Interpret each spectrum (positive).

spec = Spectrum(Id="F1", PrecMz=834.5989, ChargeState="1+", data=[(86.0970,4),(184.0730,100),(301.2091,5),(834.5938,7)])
[M+H]+ of PC 40:6, C48H84NO8P (rule-based lipid annotation). Sum composition; the individual chains are not resolved. RT = 1434 s Collision energy 25.
Peak assignments: 86.0970 = C5H12N+; 184.0730 = C5H15NO4P+; 834.5938 = precursor

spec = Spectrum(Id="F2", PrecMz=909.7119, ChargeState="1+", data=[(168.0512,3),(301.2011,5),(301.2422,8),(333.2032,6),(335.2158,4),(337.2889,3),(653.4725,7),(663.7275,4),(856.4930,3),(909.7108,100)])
No annotation. RT = 1434 s Collision energy 25.

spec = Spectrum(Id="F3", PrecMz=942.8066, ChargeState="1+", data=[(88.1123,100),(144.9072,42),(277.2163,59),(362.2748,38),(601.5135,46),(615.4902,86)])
Unknown. RT = 1434 s Collision energy 25.

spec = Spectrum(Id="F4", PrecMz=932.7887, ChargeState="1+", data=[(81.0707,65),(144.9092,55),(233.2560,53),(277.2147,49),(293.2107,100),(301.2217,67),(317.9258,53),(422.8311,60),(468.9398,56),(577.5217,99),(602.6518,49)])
No confident match or formula. RT = 1435 s Collision energy 25.

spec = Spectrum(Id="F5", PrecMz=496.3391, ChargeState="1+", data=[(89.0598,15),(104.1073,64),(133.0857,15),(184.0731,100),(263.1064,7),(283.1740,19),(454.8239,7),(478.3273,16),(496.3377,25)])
lysophosphatidylcholine; LPC 16:0; C24H50NO7P; [M+H]+. RT = 1435 s Collision energy 25.
Peak assignments: 104.1073 = C5H14NO+; 184.0731 = C5H15NO4P+; 496.3377 = precursor

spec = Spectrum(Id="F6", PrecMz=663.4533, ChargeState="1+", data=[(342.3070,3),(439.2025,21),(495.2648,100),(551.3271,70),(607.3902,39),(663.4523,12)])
[M+H]+, C42H63O4P, CC(C)(C)c1ccc(OP(=O)(Oc2ccc(C(C)(C)C)cc2C(C)(C)C)Oc2ccc(C(C)(C)C)cc2C(C)(C)C)c(C(C)(C)C)c1, Tris(2,4-di-tert-butylphenyl)phosphate [level 2]. RT = 1436 s Collision energy 25.
Peak assignments: 439.2025 = C26H32O4P+; 495.2648 = C30H40O4P+ loss of C12H24; 551.3271 = C34H48O4P+ loss of C8H16; 607.3902 = C38H56O4P+ loss of C4H8; 663.4523 = precursor

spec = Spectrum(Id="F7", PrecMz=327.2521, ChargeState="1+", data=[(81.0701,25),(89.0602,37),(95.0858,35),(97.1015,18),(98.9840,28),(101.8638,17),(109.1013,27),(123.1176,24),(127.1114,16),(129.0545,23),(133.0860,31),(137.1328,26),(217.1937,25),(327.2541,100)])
Best ion formula, uncertain: C19H35O4+. (p = 0.81). RT = 1436 s Collision energy 25.
Peak assignments: 81.0701 = C6H9+; 95.0858 = C7H11+; 97.1015 = C7H13+; 109.1013 = C8H13+; 123.1176 = C9H15+; 127.1114 = C8H15O+; 129.0545 = C6H9O3+ loss of C13H26O; 137.1328 = C10H17+ loss of C9H18O4; 327.2541 = precursor

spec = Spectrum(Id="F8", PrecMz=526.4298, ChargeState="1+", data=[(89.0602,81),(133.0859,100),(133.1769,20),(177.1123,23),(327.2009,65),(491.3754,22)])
C27H60NO8+; most likely C27H56O8 as [M+NH4]+. No structure assigned. (p = 0.97). RT = 1437 s Collision energy 25.
Candidates for C27H56O8 [M+NH4]+, with the chance of each: CCCCCCCCCCCCCOCCOCCOCCOCCOCCOCCOCCO 0.19; CCCCCCCCCCCC(C)OCCOCCOCCOCCOCCOCCOCCO (in silico) 0.10; none of these 0.71
Peak assignments: 327.2009 = C14H31O8+ loss of C13H29N

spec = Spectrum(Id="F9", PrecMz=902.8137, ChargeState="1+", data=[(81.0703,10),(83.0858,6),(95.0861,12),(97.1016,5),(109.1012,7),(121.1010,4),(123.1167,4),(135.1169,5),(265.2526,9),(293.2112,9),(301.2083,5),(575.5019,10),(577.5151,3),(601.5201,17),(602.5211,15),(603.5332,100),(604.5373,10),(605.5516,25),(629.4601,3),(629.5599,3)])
triacylglycerol; TG 54:3; C57H104O6; [M+NH4]+. RT = 1437 s Collision energy 25.
Peak assignments: 81.0703 = C6H9+; 83.0858 = C6H11+; 95.0861 = C7H11+; 97.1016 = C7H13+; 109.1012 = C8H13+; 121.1010 = C9H13+; 123.1167 = C9H15+; 135.1169 = C10H15+; 265.2526 = C18H33O+; 293.2112 = C18H29O3+; 575.5019 = C37H67O4+; 601.5201 = C39H69O4+; 603.5332 = C39H71O4+; 605.5516 = C39H73O4+

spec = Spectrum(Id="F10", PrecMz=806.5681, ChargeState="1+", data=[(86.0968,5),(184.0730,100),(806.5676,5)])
Lipid PC 38:6 (C46H80NO8P, [M+H]+); chains and positions are not fixed. (p = 0.96). RT = 1437 s Collision energy 25.
Peak assignments: 86.0968 = C5H12N+; 184.0730 = C5H15NO4P+; 806.5676 = precursor

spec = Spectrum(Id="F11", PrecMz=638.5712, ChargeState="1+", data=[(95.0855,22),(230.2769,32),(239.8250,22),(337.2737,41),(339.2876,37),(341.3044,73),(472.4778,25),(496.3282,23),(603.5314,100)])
Lipid: DG 36:2 (C39H72O5, [M+NH4]+). Only the total of carbons and double bonds is known. RT = 1438 s Collision energy 25.
Peak assignments: 95.0855 = C7H11+; 337.2737 = C21H37O3+; 341.3044 = C21H41O3+

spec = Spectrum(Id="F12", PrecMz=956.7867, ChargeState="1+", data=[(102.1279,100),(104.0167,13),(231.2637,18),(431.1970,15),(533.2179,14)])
Unknown. RT = 1438 s Collision energy 25.

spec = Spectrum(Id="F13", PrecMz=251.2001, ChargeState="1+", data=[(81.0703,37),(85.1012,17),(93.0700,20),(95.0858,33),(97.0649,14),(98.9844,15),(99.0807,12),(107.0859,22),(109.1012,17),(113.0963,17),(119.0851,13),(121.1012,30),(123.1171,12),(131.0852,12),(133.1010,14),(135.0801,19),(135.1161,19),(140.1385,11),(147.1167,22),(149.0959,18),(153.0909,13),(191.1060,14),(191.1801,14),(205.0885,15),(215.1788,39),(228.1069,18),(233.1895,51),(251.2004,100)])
Composition C16H27O2+; not identified further. (p = 1.00). RT = 1439 s Collision energy 25.
Peak assignments: 81.0703 = C6H9+ loss of C10H18O2; 85.1012 = C6H13+ loss of C10H14O2; 93.0700 = C7H9+ loss of C9H18O2; 95.0858 = C7H11+ loss of C9H16O2; 97.0649 = C6H9O+ loss of C10H18O; 99.0807 = C6H11O+ loss of C10H16O; 107.0859 = C8H11+ loss of C8H16O2; 109.1012 = C8H13+ loss of C8H14O2; 113.0963 = C7H13O+ loss of C9H14O; 119.0851 = C9H11+ loss of C7H16O2; 121.1012 = C9H13+ loss of C7H14O2; 123.1171 = C9H15+ loss of C7H12O2; 131.0852 = C10H11+ loss of C6H16O2; 133.1010 = C10H13+ loss of C6H14O2; 135.0801 = C9H11O+ loss of C7H16O; 147.1167 = C11H15+ loss of C5H12O2; 149.0959 = C10H13O+ loss of C6H14O; 153.0909 = C9H13O2+ loss of C7H14; 191.1801 = C14H23+ loss of C2H4O2; 233.1895 = C16H25O+ loss of H2O; 251.2004 = precursor

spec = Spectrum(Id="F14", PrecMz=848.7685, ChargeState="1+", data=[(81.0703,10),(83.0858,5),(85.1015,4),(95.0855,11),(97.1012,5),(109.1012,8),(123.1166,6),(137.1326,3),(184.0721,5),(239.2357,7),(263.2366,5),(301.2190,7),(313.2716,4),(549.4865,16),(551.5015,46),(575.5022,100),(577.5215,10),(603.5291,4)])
[M+NH4]+ of TG 50:2, C53H98O6 (rule-based lipid annotation). RT = 1439 s Collision energy 25.
Peak assignments: 81.0703 = C6H9+; 83.0858 = C6H11+; 95.0855 = C7H11+; 97.1012 = C7H13+; 109.1012 = C8H13+; 123.1166 = C9H15+; 263.2366 = C18H31O+; 549.4865 = C35H65O4+; 575.5022 = C37H67O4+; 577.5215 = C37H69O4+

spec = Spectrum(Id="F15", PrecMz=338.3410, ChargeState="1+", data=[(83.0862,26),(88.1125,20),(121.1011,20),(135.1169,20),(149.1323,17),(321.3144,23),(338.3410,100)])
C22H44NO+; most likely C22H43NO as [M+H]+. No structure assigned. (p = 0.70). RT = 1440 s Collision energy 25.
Peak assignments: 83.0862 = C6H11+; 88.1125 = C5H14N+; 121.1011 = C9H13+; 135.1169 = C10H15+; 149.1323 = C11H17+ loss of C11H27NO; 321.3144 = C22H41O+ loss of NH3; 338.3410 = precursor

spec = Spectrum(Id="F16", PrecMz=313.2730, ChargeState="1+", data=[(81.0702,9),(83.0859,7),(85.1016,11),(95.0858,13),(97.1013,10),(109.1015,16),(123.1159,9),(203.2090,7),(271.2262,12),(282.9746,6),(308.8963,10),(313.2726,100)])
Composition C19H37O3+; not identified further. Likely class: Glycerolipids. Possibly formed in the source. (p = 1.00). RT = 1440 s Collision energy 25.
Peak assignments: 81.0702 = C6H9+; 83.0859 = C6H11+; 85.1016 = C6H13+; 95.0858 = C7H11+; 97.1013 = C7H13+; 109.1015 = C8H13+; 271.2262 = C16H31O3+ loss of C3H6; 313.2726 = precursor

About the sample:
Sample origin: Mus musculus
MS platform: Thermo Q Exactive Plus Orbitrap
Sample: treatment: 24 h fasting, no NAC; method: positive mode, reversed phase C18; genotype: wild type; material: liver; chromatography: Reversed phase; ACQUITY UPLC CSH C18 (100 x 2.1mm,1.7um)
Data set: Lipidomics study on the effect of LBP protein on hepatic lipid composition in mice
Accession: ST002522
